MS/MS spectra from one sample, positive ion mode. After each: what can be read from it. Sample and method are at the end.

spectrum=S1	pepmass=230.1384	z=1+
{55.0544, 26}[C4H7+] {56.0496, 20}[C3H6N+] {57.0701, 23}[C4H9+]
{70.0651, 51}[C4H8N+] {72.0807, 79}[C4H10N+] {72.9370, 13}
{84.0443, 73}[C4H6NO+] {84.0805, 25}[C5H10N+] {86.0962, 100}[C5H12N+]
{91.0541, 12}[C7H7+] {98.0598, 13}[C5H8NO+] {142.0862, 24}[C7H12NO2+ (loss of C4H8O2)]
{155.9738, 21} {230.1379, 29}[precursor]
END
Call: C11H20NO4+; most likely C11H19NO4 as [M+H]+. No structure assigned. Confidence 0.82. Eluted at 0.2 min.

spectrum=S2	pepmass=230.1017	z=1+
{57.0701, 19}[C4H9+] {69.0334, 9}[C4H5O+] {69.0699, 18}[C5H9+]
{70.0652, 30}[C4H8N+] {72.0807, 53}[C4H10N+] {74.0600, 9}[C3H8NO+]
{84.0441, 38}[C4H6NO+] {84.0806, 23}[C5H10N+] {86.0597, 17}[C4H8NO+]
{86.0963, 100}[C5H12N+] {152.0704, 9}[C8H10NO2+ (loss of C2H6O3)] {155.9738, 22}
{184.1328, 18} {212.1082, 9}
END
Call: Ion formula C10H16NO5+; adduct and structure open. Confidence 0.97. Eluted at 0.2 min.

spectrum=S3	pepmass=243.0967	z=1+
{56.0497, 25}[C3H6N+] {58.0653, 32}[C3H8N+] {70.0651, 48}[C4H8N+]
{72.0808, 50}[C4H10N+] {72.9371, 31} {84.0442, 84}[C4H6NO+]
{84.0805, 54}[C5H10N+] {86.0962, 100}[C5H12N+] {98.0598, 33}[C5H8NO+]
{98.0963, 28}[C6H12N+] {127.0500, 73}[C5H7N2O2+] {197.1279, 50}
{225.1239, 30} {225.1580, 31}
END
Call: Best ion formula, uncertain: C10H15N2O5+. Confidence 0.62. Eluted at 0.2 min.

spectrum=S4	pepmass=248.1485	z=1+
{60.0809, 10}[C3H10N+] {70.0649, 3} {72.0807, 3}
{84.0442, 3} {84.0806, 9} {85.0282, 100}[C4H5O2+]
{86.0959, 3} {87.0440, 3} {87.0996, 2}
{96.9215, 3} {103.0388, 12}[C4H7O3+] {144.1015, 3}[C7H14NO2+]
{189.0754, 9}[C8H13O5+ (loss of C3H9N)] {248.1489, 60}[precursor]
END
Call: C11H21NO5, seen as [M+H]+: CAR 4:0;O. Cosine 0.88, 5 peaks. Eluted at 0.4 min.

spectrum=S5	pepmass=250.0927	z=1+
{56.9649, 5} {84.0442, 6}[C4H6NO+] {97.0283, 3}
{112.0210, 4} {114.0660, 7}[C4H8N3O+] {118.0860, 2}
{121.0645, 2} {136.0615, 100}[C5H6N5+] {140.0159, 2}
{186.0216, 11} {204.0320, 4} {222.0433, 5}
{250.0925, 25}[precursor]
END
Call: Ion formula C10H12N5O3+; adduct and structure open. Another ion of the same compound would help confirm this. Confidence 0.98. Eluted at 0.6 min.

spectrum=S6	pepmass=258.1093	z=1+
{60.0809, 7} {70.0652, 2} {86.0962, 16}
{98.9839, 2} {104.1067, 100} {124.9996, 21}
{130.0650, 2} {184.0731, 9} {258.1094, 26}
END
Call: Unassigned. Eluted at 1.0 min.

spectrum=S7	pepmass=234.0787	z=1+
{56.0496, 29}[C3H6N+] {58.9951, 22}[C2H3S+] {85.0104, 38}[C4H5S+]
{98.0598, 29}[C5H8NO+] {101.0055, 11}[C4H5OS+] {103.0209, 18}[C4H7OS+]
{104.0704, 14}[C4H10NO2+] {105.0699, 12}[C8H9+] {113.0053, 38}[C5H5OS+]
{130.0855, 10}[C6H12NO2+] {145.0314, 93}[C6H9O2S+ (loss of C3H7NO2)] {156.0473, 100}[C7H10NOS+ (loss of C2H6O3)]
{217.0521, 36}[C9H13O4S+ (loss of NH3)] {234.0788, 90}[precursor]
END
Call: Ion formula C9H16NO4S+; adduct and structure open. Confidence 0.98. Eluted at 1.9 min.

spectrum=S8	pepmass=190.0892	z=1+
{58.9951, 91}[C2H3S+] {67.0542, 41}[C5H7+] {69.0698, 17}[C5H9+]
{72.0806, 11}[C4H10N+] {76.0214, 16}[C2H6NS+] {86.0962, 100}[C5H12N+]
{86.9897, 25}[C3H3OS+] {101.0417, 22}[C5H9S+ (loss of C3H7NO2)] {105.0002, 18}[C3H5O2S+ (loss of C5H11N)]
{127.0573, 12}[C7H11S+ (loss of CH5NO2)] {144.0838, 35}[C7H14NS+ (loss of CH2O2)] {162.0544, 23}
{173.0627, 92}[C8H13O2S+ (loss of NH3)] {190.0889, 56}[precursor]
END
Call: C8H16NO2S+; most likely C8H15NO2S as [M+H]+. No structure assigned. Confidence 0.84. Eluted at 2.2 min.

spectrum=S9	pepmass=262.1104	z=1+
{58.9951, 19}[C2H3S+] {84.0442, 11}[C4H6NO+] {86.0057, 21}[C3H4NS+]
{86.9898, 12}[C3H3OS+] {93.0697, 11}[C7H9+] {95.0853, 26}[C7H11+]
{132.0111, 37}[C4H6NO2S+] {132.9951, 16}[C4H5O3S+] {137.0417, 14}[C8H9S+]
{140.1067, 12}[C8H14NO+] {198.0945, 13}[C10H16NOS+ (loss of CH2O2 + H2O)] {216.1046, 13}[C10H18NO2S+ (loss of CH2O2)]
{245.0836, 11}[C11H17O4S+ (loss of NH3)] {262.1102, 100}[precursor]
END
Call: C11H20NO4S+; most likely C11H19NO4S as [M+H]+. No structure assigned. Confidence 0.90. Eluted at 2.2 min.
Chance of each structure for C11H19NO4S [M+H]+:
0.18 O=C(O)CCCCCCC1NC(C(=O)O)CS1 (in silico)
0.82 something else

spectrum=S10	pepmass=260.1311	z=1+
{55.0545, 6}[C4H7+] {58.9952, 6}[C2H3S+] {71.0854, 9}[C5H11+]
{79.0541, 9}[C6H7+] {83.0490, 19}[C5H7O+] {84.0806, 6}[C5H10N+]
{85.0282, 35}[C4H5O2+] {93.0698, 9}[C7H9+] {95.0854, 5}[C7H11+]
{99.0439, 9}[C5H7O2+] {122.0268, 26}[C3H8NO2S+] {139.1115, 100}[C9H15O+]
{242.1205, 12}[C12H20NO2S+ (loss of H2O)] {260.1310, 10}[precursor]
END
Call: Best ion formula, uncertain: C12H22NO3S+. Confidence 0.80. Eluted at 2.3 min.

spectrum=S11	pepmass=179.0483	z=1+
{58.9952, 26}[C2H3S+] {76.0215, 100}[C2H6NS+] {86.9898, 3}[C3H3OS+ (loss of C2H8N2O2)]
{88.0215, 2} {91.0541, 2} {105.0697, 2}
{116.0163, 25}[C4H6NOS+ (loss of CH5NO2)] {144.0112, 10}[C5H6NO2S+ (loss of H2O + NH3)] {147.0439, 2}
{162.0216, 17}[C5H8NO3S+ (loss of NH3)] {179.0467, 2}[precursor]
END
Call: Putatively Cys-gly (C5H10N2O3S, [M+H]+): NC(CS)C(O)=NCC(=O)O. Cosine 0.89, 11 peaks. Eluted at 2.3 min.

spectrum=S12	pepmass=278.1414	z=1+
{55.0545, 7}[C4H7+] {67.0542, 14}[C5H7+] {69.0698, 16}[C5H9+]
{79.0541, 13}[C6H7+] {81.0697, 9}[C6H9+] {85.1010, 14}[C6H13+]
{93.0697, 30}[C7H9+] {95.0853, 100}[C7H11+] {113.0958, 39}[C7H13O+]
{121.1009, 34}[C9H13+] {122.0267, 23}[C3H8NO2S+] {139.1115, 29}[C9H15O+]
{148.0423, 8}[C5H10NO2S+] {157.1220, 42}[C9H17O2+]
END
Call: Best ion formula, uncertain: C12H24NO4S+. Confidence 0.51. Eluted at 2.3 min.
Chance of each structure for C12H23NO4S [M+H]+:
0.40 S-(4-hydroxynonanal-3-yl)-cysteine, CCCCCC(O)C(CC=O)SCC(N)C(=O)O
0.60 something else

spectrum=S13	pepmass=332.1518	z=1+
{58.9952, 4}[C2H3S+] {70.0651, 3} {84.0807, 3}
{85.0105, 3} {86.0057, 40}[C3H4NS+] {86.0963, 7}[C5H12N+]
{102.0370, 3} {131.0159, 4} {132.0112, 100}[C4H6NO2S+]
{148.0424, 17}[C5H10NO2S+] {314.0835, 3} {314.1408, 5}[C15H24NO4S+ (loss of H2O)]
{332.1514, 3}[precursor]
END
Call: C15H26NO5S+; most likely C15H25NO5S as [M+H]+. No structure assigned. Confidence 0.72. Eluted at 2.4 min.

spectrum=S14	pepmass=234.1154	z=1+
{58.9952, 22}[C2H3S+] {86.0058, 13}[C3H4NS+] {88.0213, 13}[C3H6NS+]
{88.0391, 12}[C3H6NO2+] {95.0853, 22}[C7H11+] {100.0213, 12}[C4H6NS+]
{104.0704, 82}[C4H10NO2+] {130.1224, 17}[C7H16NO+] {144.0840, 14}[C7H14NS+ (loss of C3H6O3)]
{145.0313, 10}[C6H9O2S+ (loss of C4H11NO)] {156.0476, 11}[C7H10NOS+ (loss of C3H10O2)] {170.0995, 68}[C9H16NS+ (loss of CH2O2 + H2O)]
{188.1096, 22}[C9H18NOS+ (loss of CH2O2)] {216.1048, 100}[C10H18NO2S+ (loss of H2O)]
END
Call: C10H20NO3S+; most likely C10H19NO3S as [M+H]+. No structure assigned. Confidence 0.98. Eluted at 2.4 min.
Chance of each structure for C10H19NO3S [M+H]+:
0.16 CCCCCC(O)C1NC(C(=O)O)CS1 (in silico)
0.03 CCCCC(O)CC1NC(C(=O)O)CS1 (in silico)
0.81 something else

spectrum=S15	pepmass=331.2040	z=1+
{55.0545, 7}[C4H7+] {58.9952, 6}[C2H3S+] {67.0542, 9}[C5H7+]
{76.0214, 6}[C2H6NS+] {81.0697, 12}[C6H9+] {93.0697, 7}[C7H9+]
{95.0854, 13}[C7H11+] {97.0105, 14}[C5H5S+] {210.1848, 66}[C13H24NO+]
{251.1454, 6}[C15H23OS+ (loss of CH8N2O2)] {268.1722, 22}[C15H26NOS+ (loss of CH5NO2)] {286.1831, 7}[C15H28NO2S+ (loss of CH3NO)]
{314.1774, 14}[C16H28NO3S+ (loss of NH3)] {331.2054, 100}[precursor]
END
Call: C16H31N2O3S+; most likely C16H30N2O3S as [M+H]+. No structure assigned. Confidence 0.83. Eluted at 2.5 min.

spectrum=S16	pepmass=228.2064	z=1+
{57.0701, 12}[C4H9+] {70.0651, 16}[C4H8N+] {72.0807, 100}[C4H10N+]
{84.0441, 15}[C4H6NO+] {86.0963, 12}[C5H12N+] {95.0852, 11}[C7H11+]
{112.0213, 19} {112.0504, 30} {141.1022, 11}[C7H13N2O+ (loss of C5H13N)]
{156.1382, 20}[C9H18NO+ (loss of C3H8N2)] {182.1168, 13} {183.1128, 26}
{183.1490, 35}[C10H19N2O+ (loss of C2H7N)] {211.1075, 23}
END
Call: Ion formula C12H26N3O+; adduct and structure open. Confidence 0.96. Eluted at 2.5 min.

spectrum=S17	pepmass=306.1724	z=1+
{57.0700, 68}[C4H9+] {69.0698, 6}[C5H9+] {71.0854, 100}[C5H11+]
{76.0214, 5}[C2H6NS+] {105.0002, 31}[C3H5O2S+] {113.1322, 16}[C8H17+]
{130.0319, 6}[C5H8NOS+] {167.9932, 6} {176.0369, 4}[C6H10NO3S+]
{177.0207, 5}[C6H9O4S+] {217.1253, 11}[C11H21O2S+ (loss of C3H7NO2)] {260.1670, 8}[C13H26NO2S+ (loss of CH2O2)]
{289.1457, 4}[C14H25O4S+ (loss of NH3)] {306.1725, 26}[precursor]
END
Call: Ion formula C14H28NO4S+; adduct and structure open. Class: Carboxylic acids and derivatives. Confidence 1.00. Eluted at 2.6 min.

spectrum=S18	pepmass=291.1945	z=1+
{57.0337, 21} {67.0542, 31}[C5H7+] {69.0699, 22}[C5H9+]
{79.0541, 33}[C6H7+] {81.0697, 35}[C6H9+] {91.0540, 31}[C7H7+]
{93.0697, 35}[C7H9+] {105.0697, 28}[C8H9+] {107.0853, 25}[C8H11+]
{109.0645, 33}[C7H9O+] {131.0855, 21}[C10H11+] {135.0802, 32}[C9H11O+]
{273.1848, 39}[C18H25O2+ (loss of H2O)] {291.1948, 100}[precursor]
END
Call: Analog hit: Prostaglandin A1 | CCCCCC(O)C=CC1C=CC(=O)C1CCCCCCC(=O)O | [M+H-H2O]+ | delta -28.0313 | -C2H4. That gives C18H27O3+. Treat the relationship as a lead only. Eluted at 2.6 min.

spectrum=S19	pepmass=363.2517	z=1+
{55.0545, 63}[C4H7+] {67.0542, 94}[C5H7+] {69.0698, 64}[C5H9+]
{79.0541, 76}[C6H7+] {81.0697, 90}[C6H9+] {91.0540, 90}[C7H7+]
{93.0697, 100}[C7H9+] {95.0852, 72}[C7H11+] {105.0698, 83}[C8H9+]
{119.0853, 55}[C9H11+] {131.0852, 76}[C10H11+] {327.2310, 94}[C22H31O2+ (loss of 2 H2O)]
{345.2411, 65}[C22H33O3+ (loss of H2O)] {363.2530, 74}[precursor]
END
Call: Ion formula C22H35O4+; adduct and structure open. Confidence 1.00. Eluted at 2.7 min.

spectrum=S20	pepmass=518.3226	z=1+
{60.0809, 14}[C3H10N+] {67.0542, 2} {71.0728, 5}
{86.0962, 47}[C5H12N+] {98.9839, 3} {104.1067, 64}[C5H14NO+]
{124.9995, 28} {184.0729, 100} {500.3123, 4}
{518.3229, 15}[precursor]
END
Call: Ion formula C24H50NNaO7P+; adduct and structure open. Another ion of the same compound would help confirm this. Confidence 0.92. Eluted at 2.8 min.

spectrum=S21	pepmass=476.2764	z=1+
{55.0545, 10}[C4H7+] {62.0602, 33}[C2H8NO+] {67.0542, 28}[C5H7+]
{69.0698, 9}[C5H9+] {79.0541, 16}[C6H7+] {81.0697, 24}[C6H9+]
{86.0963, 27}[C5H12N+] {91.0541, 10}[C7H7+] {93.0697, 22}[C7H9+]
{95.0853, 19}[C7H11+] {98.9840, 10}[H4O4P+] {107.0854, 10}[C8H11+]
{119.0852, 9}[C9H11+] {335.2574, 100}[C21H35O3+]
END
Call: Ion formula C23H43NO7P+; adduct and structure open. Class: Glycerophospholipids. Confidence 1.00. Eluted at 2.8 min.

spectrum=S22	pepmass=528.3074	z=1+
{62.0601, 29}[C2H8NO+] {67.0542, 28}[C5H7+] {79.0541, 25}[C6H7+]
{81.0697, 21}[C6H9+] {86.0962, 16}[C5H12N+] {91.0540, 32}[C7H7+]
{93.0697, 23}[C7H9+] {95.0853, 14}[C7H11+] {98.9840, 11}[H4O4P+]
{104.1067, 15}[C5H14NO+] {105.0696, 18}[C8H9+] {119.0853, 12}[C9H11+]
{131.0852, 9}[C10H11+] {387.2881, 100}[C25H39O3+]
END
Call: Ion formula C27H47NO7P+; adduct and structure open. Class: Glycerophospholipids. Confidence 1.00. Eluted at 2.9 min.

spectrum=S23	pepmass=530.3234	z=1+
{62.0601, 25}[C2H8NO+] {67.0542, 29}[C5H7+] {69.0698, 9}[C5H9+]
{79.0541, 19}[C6H7+] {81.0697, 22}[C6H9+] {86.0961, 9}
{91.0540, 22}[C7H7+] {93.0696, 18}[C7H9+] {95.0853, 15}[C7H11+]
{98.9839, 9}[H4O4P+] {104.1067, 14} {105.0696, 13}[C8H9+]
{119.0852, 9}[C9H11+] {389.3039, 100}[C25H41O3+]
END
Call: lysophosphatidylethanolamine; LPE 22:4; C27H48NO7P; [M+H]+. Double-bond position and branching are not determined. Eluted at 3.0 min.

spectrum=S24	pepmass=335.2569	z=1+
{55.0545, 18}[C4H7+] {67.0542, 28}[C5H7+] {79.0541, 18}[C6H7+]
{81.0698, 32}[C6H9+] {91.0541, 19}[C7H7+] {93.0697, 28}[C7H9+]
{95.0854, 27}[C7H11+] {105.0698, 14}[C8H9+] {119.0853, 13}[C9H11+]
{123.0802, 34}[C8H11O+] {179.1428, 37}[C12H19O+] {205.1586, 16}[C14H21O+]
{303.2313, 16} {335.2571, 100}[precursor]
END
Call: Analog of FA 18:4; mass difference +58.0419, +C3H6O. Formula C21H34O3, [M+H]+. The scaffold is a hypothesis. Eluted at 3.3 min.

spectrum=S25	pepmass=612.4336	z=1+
{59.0493, 3} {60.0810, 6}[C3H10N+] {71.0728, 5}
{86.0962, 31}[C5H12N+] {104.1068, 100}[C5H14NO+] {146.9816, 8}[C2H5NaO4P+]
{553.3619, 40}[C29H55NaO6P+ (loss of C3H9N)] {612.4338, 22}[precursor]
END
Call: Ion formula C32H64NNaO6P+; adduct and structure open. Another ion of the same compound would help confirm this. Confidence 0.95. Eluted at 3.3 min.

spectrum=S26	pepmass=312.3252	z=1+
{55.0544, 4}[C4H7+] {57.0701, 10}[C4H9+] {67.0542, 4}[C5H7+]
{69.0699, 5}[C5H9+] {71.0854, 5}[C5H11+] {74.0600, 5}[C3H8NO+]
{81.0698, 5}[C6H9+] {83.0853, 3}[C6H11+] {88.0755, 12}[C4H10NO+]
{95.0852, 4}[C7H11+] {97.1009, 2}[C7H13+] {102.0913, 7}[C5H12NO+]
{280.2340, 3} {312.3252, 100}[precursor]
END
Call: Ion formula C20H42NO+; adduct and structure open. Confidence 1.00. Eluted at 3.5 min.

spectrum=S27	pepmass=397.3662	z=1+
{55.0544, 46}[C4H7+] {57.0337, 37}[C3H5O+] {57.0701, 40}[C4H9+]
{67.0542, 52}[C5H7+] {69.0698, 60}[C5H9+] {81.0697, 100}[C6H9+]
{83.0853, 53}[C6H11+] {95.0853, 88}[C7H11+] {97.1010, 61}[C7H13+]
{107.0853, 26}[C8H11+] {109.1010, 57}[C8H13+] {111.1166, 25}[C8H15+]
{135.1165, 28}[C10H15+] {147.1164, 29}[C11H15+]
END
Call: Ion formula C25H49O3+; adduct and structure open. Confidence 1.00. Eluted at 3.5 min.

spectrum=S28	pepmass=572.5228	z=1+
{55.0544, 14}[C4H7+] {56.0497, 12}[C3H6N+] {57.0701, 10}[C4H9+]
{60.0445, 100}[C2H6NO+] {67.0542, 13}[C5H7+] {69.0698, 14}[C5H9+]
{81.0697, 12}[C6H9+] {86.0598, 19}[C4H8NO+] {95.0853, 12}[C7H11+]
{264.2679, 39}[C18H34N+] {282.2784, 71}[C18H36NO+] {300.2889, 17}[C18H38NO2+]
{536.5030, 14}[C34H66NO3+ (loss of 2 H2O)] {554.5127, 81}[C34H68NO4+ (loss of H2O)]
END
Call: Ion formula C34H70NO5+; adduct and structure open. Confidence 1.00. Eluted at 3.6 min.

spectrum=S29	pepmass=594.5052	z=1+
{59.0605, 7} {60.0809, 15}[C3H10N+] {71.0729, 5}
{86.0962, 29}[C5H12N+] {98.9839, 4} {104.1068, 100}[C5H14NO+]
{124.9996, 18} {184.0730, 22} {594.5026, 76}[precursor]
END
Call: Lipid Cer 34:0;O4 (C34H69NO5, [M+Na]+); chains and positions are not fixed. Another ion of the same compound would help confirm this. Confidence 0.92. Eluted at 4.0 min.

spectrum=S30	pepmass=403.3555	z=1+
{67.0542, 19}[C5H7+] {69.0700, 14}[C5H9+] {81.0697, 37}[C6H9+]
{83.0851, 22}[C6H11+] {93.0697, 13}[C7H9+] {95.0853, 42}[C7H11+]
{105.0695, 28}[C8H9+] {107.0853, 24}[C8H11+] {109.1012, 12}[C8H13+]
{121.1008, 13}[C9H13+] {133.1011, 28}[C10H13+] {159.1165, 37}[C12H15+]
{367.3340, 69}[C27H43+ (loss of 2 H2O)] {385.3457, 100}[C27H45O+ (loss of H2O)]
END
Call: C27H47O2+; most likely C27H46O2 as [M+H]+. No structure assigned. Class: Steroids and steroid derivatives. Confidence 0.81. Eluted at 4.1 min.
Chance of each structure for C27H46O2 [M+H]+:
0.24 CC(C)CCCC(C)C1CCC2C3CC4OC45CC(O)CCC5(C)C3CCC12C
0.12 4beta-hydroxy-cholesterol (LMST01010014), CC(C)CCCC(C)C1CCC2C3CC=C4C(O)C(O)CCC4(C)C3CCC12C
0.07 5Alpha-Cholestan-3Beta-Ol-6-One, CC(C)CCCC(C)C1CCC2C3CC(=O)C4CC(O)CCC4(C)C3CCC12C
0.05 CC(C)CCCC(C)C1CC(O)C2C3=C(CCC12C)C1(C)CCC(O)CC1CC3
0.03 CC(C)CCCC(C)C1CCC2C3CC(=O)C4CCC(O)CC4(C)C3CCC12C
0.49 something else

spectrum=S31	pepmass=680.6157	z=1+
{55.0544, 15}[C4H7+] {56.0497, 15}[C3H6N+] {57.0701, 14}[C4H9+]
{59.0493, 15}[C3H7O+] {60.0446, 100}[C2H6NO+] {67.0543, 24}[C5H7+]
{69.0698, 18}[C5H9+] {81.0698, 27}[C6H9+] {86.0598, 22}[C4H8NO+]
{95.0853, 21}[C7H11+] {264.2679, 46}[C18H34N+] {282.2787, 81}[C18H36NO+]
{300.2894, 17}[C18H38NO2+] {662.6073, 54}[C42H80NO4+ (loss of H2O)]
END
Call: Ion formula C42H82NO5+; adduct and structure open. Class: Sphingolipids. Confidence 0.92. Eluted at 4.5 min.

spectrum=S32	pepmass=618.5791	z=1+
{56.0497, 5}[C3H6N+] {57.0701, 4} {67.0542, 12}[C5H7+]
{79.0537, 4} {81.0696, 10}[C6H9+] {82.0648, 23}[C5H8N+]
{93.0695, 4}[C7H9+] {95.0853, 10}[C7H11+] {96.0802, 4}
{252.2669, 5} {262.2523, 17}[C18H32N+] {264.2679, 100}[C18H34N+]
{282.2766, 10} {600.5695, 10}[C40H74NO2+ (loss of H2O)]
END
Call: C40H76NO3+; most likely C40H75NO3 as [M+H]+. No structure assigned. Confidence 0.96. Eluted at 4.6 min.

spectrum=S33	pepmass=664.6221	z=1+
{55.0545, 14}[C4H7+] {56.0497, 13}[C3H6N+] {57.0701, 11}[C4H9+]
{60.0445, 100}[C2H6NO+] {67.0542, 25}[C5H7+] {69.0698, 16}[C5H9+]
{79.0541, 12}[C6H7+] {81.0698, 27}[C6H9+] {95.0853, 24}[C7H11+]
{264.2678, 39}[C18H34N+] {282.2786, 43}[C18H36NO+] {300.2887, 31}[C18H38NO2+]
{646.6115, 44}[C42H80NO3+ (loss of H2O)] {664.6229, 16}[precursor]
END
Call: Ion formula C42H82NO4+; adduct and structure open. Confidence 1.00. Eluted at 4.7 min.

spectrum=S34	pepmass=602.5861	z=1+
{55.0545, 4}[C4H7+] {56.0497, 6}[C3H6N+] {67.0542, 8}[C5H7+]
{79.0540, 5}[C6H7+] {81.0697, 8}[C6H9+] {82.0649, 26}[C5H8N+]
{93.0697, 5}[C7H9+] {95.0854, 6}[C7H11+] {96.0805, 6}[C6H10N+]
{250.2520, 5}[C17H32N+] {262.2523, 100}[C18H32N+] {264.2681, 43}[C18H34N+]
{280.2625, 10}[C18H34NO+] {602.5875, 7}[precursor]
END
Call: ceramide; Cer 40:2;O2; C40H77NO3; [M+H-H2O]+. Eluted at 4.9 min.

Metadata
Source: Mus musculus
Mass spectrometer: Q Exactive
Setting: ileum
Time: 12 days post infection
Material: small intestine tissue
Distance from anus: 10 cm
Method: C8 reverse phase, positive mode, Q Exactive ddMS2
Treatment: Trypanosoma cruzi infection
Health: Chagas disease
Project: Mice GIMap Small-Intestine Positive
